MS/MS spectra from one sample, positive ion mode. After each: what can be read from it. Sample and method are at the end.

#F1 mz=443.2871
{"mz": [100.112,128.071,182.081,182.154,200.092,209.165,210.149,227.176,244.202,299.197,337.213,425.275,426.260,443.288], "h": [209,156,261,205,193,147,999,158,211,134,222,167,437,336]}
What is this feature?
Fragments: 426.260 C21H36N3O6+, 210.149 C12H20NO2+, 182.081 C9H12NO3+. C21H39N4O6+; most likely C21H38N4O6 as [M+H]+. No structure assigned. RT = 223 s

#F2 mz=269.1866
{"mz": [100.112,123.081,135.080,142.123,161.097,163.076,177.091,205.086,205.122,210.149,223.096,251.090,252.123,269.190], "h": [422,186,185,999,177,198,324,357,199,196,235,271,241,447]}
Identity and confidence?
The ion is C14H25N2O3+. This ion alone may not settle the call. RT = 237 s

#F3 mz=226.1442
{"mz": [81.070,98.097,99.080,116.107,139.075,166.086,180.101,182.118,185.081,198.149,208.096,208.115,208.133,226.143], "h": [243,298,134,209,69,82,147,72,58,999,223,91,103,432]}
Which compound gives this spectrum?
Assigned ions: 198.149 C11H20NO2+, 98.097 C6H12N+. The ion is C12H20NO3+. RT = 225 s

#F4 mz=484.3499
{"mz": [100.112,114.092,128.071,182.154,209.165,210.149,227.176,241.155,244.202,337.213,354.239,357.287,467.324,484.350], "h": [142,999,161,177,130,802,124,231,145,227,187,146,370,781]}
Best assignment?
C24H46N5O5+; most likely C24H45N5O5 as [M+H]+. No structure assigned. RT = 240 s

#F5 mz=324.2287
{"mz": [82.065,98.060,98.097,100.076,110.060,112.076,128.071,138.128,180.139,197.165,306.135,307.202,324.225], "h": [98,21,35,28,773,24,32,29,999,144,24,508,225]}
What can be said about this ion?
Assigned ions: 180.139 C11H18NO+, 110.060 C6H8NO+. The ion is C17H30N3O3+. RT = 221 s

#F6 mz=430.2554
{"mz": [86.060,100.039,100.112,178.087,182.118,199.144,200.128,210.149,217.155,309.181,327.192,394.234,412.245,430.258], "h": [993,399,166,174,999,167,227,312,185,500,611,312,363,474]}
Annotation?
C20H36N3O7+; most likely C20H35N3O7 as [M+H]+. No structure assigned. Class: Carboxylic acids and derivatives. RT = 237 s.
Ranked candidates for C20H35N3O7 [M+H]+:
  O=C(O)CCCNC(=O)CCCCC(=O)NCCCCCCNC(=O)CCC(=O)O (in silico), p=0.17
  not listed, p=0.83

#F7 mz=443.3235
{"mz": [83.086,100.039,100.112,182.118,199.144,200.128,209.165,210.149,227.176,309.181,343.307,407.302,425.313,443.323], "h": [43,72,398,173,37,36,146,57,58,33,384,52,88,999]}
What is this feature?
Fragment formulas: 343.307 C18H39N4O2+, 100.112 C6H14N+. C22H43N4O5+; most likely C22H42N4O5 as [M+H]+. No structure assigned. Class: Fatty Acyls. RT = 213 s.
Ranked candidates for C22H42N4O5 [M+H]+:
  NCCCCCCNC(=O)CCCCC(=O)NCCCCCCNC(=O)CCC(=O)O (in silico), p=0.15
  not listed, p=0.85

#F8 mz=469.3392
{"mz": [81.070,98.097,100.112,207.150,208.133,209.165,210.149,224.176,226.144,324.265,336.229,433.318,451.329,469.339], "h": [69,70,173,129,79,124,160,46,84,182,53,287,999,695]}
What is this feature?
C24H45N4O5+; most likely C24H44N4O5 as [M+H]+. No structure assigned. RT = 236 s

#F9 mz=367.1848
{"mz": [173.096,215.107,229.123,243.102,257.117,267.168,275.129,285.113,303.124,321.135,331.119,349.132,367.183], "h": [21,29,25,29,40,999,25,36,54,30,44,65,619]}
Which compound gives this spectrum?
C16H28N2NaO6+; most likely C16H28N2O6 as [M+Na]+. No structure assigned. Class: Fatty Acyls. This ion alone may not settle the call. RT = 241 s

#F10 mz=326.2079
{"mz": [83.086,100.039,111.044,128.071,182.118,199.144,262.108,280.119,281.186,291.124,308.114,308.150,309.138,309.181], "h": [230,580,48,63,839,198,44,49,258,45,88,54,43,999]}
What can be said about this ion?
The ion is C16H28N3O4+. RT = 245 s

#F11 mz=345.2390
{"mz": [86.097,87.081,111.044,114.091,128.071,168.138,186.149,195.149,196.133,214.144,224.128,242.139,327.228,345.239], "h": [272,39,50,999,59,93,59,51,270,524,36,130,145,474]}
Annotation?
C17H33N2O5+; most likely C17H32N2O5 as [M+H]+. No structure assigned. Class: Fatty Acyls. RT = 243 s

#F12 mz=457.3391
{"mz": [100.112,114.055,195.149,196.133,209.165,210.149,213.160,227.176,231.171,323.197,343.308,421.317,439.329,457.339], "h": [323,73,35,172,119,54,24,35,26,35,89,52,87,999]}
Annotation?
Main product ions: 343.308 C18H39N4O2+, 209.165 C12H21N2O+, 196.133 C11H18NO2+, 100.112 C6H14N+. C23H45N4O5+; most likely C23H44N4O5 as [M+H]+. No structure assigned. RT = 224 s

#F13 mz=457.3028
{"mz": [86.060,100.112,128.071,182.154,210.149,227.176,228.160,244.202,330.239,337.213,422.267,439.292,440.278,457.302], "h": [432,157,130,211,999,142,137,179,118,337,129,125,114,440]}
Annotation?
Fragment formulas: 210.149 C12H20NO2+, 86.060 C4H8NO+. C22H41N4O6+; most likely C22H40N4O6 as [M+H]+. No structure assigned. RT = 235 s.
Ranked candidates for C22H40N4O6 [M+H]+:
  NC(=O)CCCCC(=O)NCCCCCCNC(=O)CCCCC(=O)NCCCC(=O)O (in silico), p=0.16
  not listed, p=0.84

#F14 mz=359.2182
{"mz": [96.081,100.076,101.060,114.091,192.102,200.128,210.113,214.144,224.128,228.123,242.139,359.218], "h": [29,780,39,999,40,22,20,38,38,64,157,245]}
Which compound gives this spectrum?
C17H31N2O6+; most likely C17H30N2O6 as [M+H]+. No structure assigned. RT = 243 s.
Ranked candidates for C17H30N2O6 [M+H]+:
  O=C(O)CCCCCNC(=O)CCCCC(=O)NCCCCC(=O)O (in silico), p=0.15
  not listed, p=0.85

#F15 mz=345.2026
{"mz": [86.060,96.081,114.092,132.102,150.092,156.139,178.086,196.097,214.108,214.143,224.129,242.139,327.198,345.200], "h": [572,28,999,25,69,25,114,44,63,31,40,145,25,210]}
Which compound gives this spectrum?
Assigned ions: 114.092 C6H12NO+, 86.060 C4H8NO+. C16H29N2O6+; most likely C16H28N2O6 as [M+H]+. No structure assigned. RT = 224 s.
Ranked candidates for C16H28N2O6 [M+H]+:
  O=C(O)CCCNC(=O)CCCCCCC(=O)NCCCC(=O)O, p=0.15
  O=C(O)CCCCCNC(=O)CCCCC(=O)NCCCC(=O)O (in silico), p=0.14
  not listed, p=0.71

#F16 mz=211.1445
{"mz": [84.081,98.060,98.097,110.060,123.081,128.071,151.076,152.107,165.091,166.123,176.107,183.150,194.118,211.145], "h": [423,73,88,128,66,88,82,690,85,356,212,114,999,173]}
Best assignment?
The ion is C11H19N2O2+. RT = 222 s

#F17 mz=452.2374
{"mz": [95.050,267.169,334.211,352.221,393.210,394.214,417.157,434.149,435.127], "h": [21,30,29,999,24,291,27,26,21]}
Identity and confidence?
C20H35N3NaO7+; most likely C20H35N3O7 as [M+Na]+. No structure assigned. This ion alone may not settle the call. RT = 237 s

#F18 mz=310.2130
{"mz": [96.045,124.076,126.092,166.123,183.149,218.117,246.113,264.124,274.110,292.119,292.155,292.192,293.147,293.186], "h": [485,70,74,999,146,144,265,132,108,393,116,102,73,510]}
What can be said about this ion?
The ion is C16H28N3O3+. RT = 238 s

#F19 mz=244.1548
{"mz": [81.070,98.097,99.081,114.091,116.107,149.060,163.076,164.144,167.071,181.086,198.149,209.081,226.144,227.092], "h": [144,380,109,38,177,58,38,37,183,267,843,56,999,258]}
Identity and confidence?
Fragment formulas: 226.144 C12H20NO3+, 198.149 C11H20NO2+, 181.086 C10H13O3+, 167.071 C9H11O3+, 116.107 C6H14NO+, 98.097 C6H12N+. The ion is C12H22NO4+. RT = 229 s

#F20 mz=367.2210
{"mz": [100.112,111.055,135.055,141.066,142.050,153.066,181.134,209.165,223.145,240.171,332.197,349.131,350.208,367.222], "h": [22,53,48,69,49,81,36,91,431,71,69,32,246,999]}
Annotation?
C17H32N2NaO5+; most likely C17H32N2O5 as [M+Na]+. No structure assigned. This ion alone may not settle the call. RT = 244 s

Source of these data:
Source given for the study: environmental samples
Mass spectrometer: Q Exactive
This injection: setting: dark incubation experiment; material: seawater dissolved organic matter extract; extract: PPL solid-phase extraction, methanol eluate
Study: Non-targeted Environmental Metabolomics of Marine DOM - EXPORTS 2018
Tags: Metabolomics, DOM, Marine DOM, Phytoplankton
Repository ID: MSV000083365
